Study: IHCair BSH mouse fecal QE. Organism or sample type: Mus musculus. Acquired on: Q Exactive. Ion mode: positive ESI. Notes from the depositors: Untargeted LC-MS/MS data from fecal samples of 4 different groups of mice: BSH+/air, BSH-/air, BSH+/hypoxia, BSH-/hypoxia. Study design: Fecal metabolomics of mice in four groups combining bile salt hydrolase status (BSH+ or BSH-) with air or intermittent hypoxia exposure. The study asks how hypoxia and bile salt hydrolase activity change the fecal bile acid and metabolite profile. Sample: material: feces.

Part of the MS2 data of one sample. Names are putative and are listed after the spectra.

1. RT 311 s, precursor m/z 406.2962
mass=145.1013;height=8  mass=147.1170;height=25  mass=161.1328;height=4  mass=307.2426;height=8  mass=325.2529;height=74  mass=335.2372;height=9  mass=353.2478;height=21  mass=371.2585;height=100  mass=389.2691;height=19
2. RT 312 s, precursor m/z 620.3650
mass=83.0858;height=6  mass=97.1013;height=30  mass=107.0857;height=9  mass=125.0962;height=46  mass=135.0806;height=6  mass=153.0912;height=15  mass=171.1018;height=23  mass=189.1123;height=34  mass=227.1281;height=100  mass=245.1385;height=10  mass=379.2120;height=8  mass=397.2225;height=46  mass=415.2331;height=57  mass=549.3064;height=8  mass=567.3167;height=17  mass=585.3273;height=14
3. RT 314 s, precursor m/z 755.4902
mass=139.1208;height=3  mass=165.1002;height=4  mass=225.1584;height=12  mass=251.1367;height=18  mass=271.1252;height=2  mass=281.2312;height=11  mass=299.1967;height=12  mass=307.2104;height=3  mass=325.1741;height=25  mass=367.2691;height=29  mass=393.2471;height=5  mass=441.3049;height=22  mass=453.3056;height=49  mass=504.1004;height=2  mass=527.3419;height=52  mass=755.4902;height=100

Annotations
1 (406.2962): The ion is C24H40NO4+. Likely class: Steroids and steroid derivatives.
Peak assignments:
  389.2691 = C24H37O4+ loss of NH3
  371.2585 = C24H35O3+ loss of H2O + NH3
  353.2478 = C24H33O2+ loss of 2 H2O + NH3
  335.2372 = C24H31O+ loss of H9NO3
  325.2529 = C23H33O+ loss of CH7NO3
  307.2426 = C23H31+ loss of CH9NO4
  161.1328 = C12H17+
  147.1170 = C11H15+
  145.1013 = C11H13+
2 (620.3650): Ion formula probably C30H54NO12+.
Peak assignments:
  585.3273 = C30H49O11+ loss of H2O + NH3
  567.3167 = C30H47O10+ loss of 2 H2O + NH3
  549.3064 = C30H45O9+ loss of H9NO3
  415.2331 = C21H35O8+
  397.2225 = C21H33O7+
  245.1385 = C12H21O5+
  227.1281 = C12H19O4+
  189.1123 = C9H17O4+
  171.1018 = C9H15O3+
  153.0912 = C9H13O2+
  135.0806 = C9H11O+
  125.0962 = C8H13O+
  107.0857 = C8H11+
  97.1013 = C7H13+
  83.0858 = C6H11+
3 (755.4902): Not annotated.
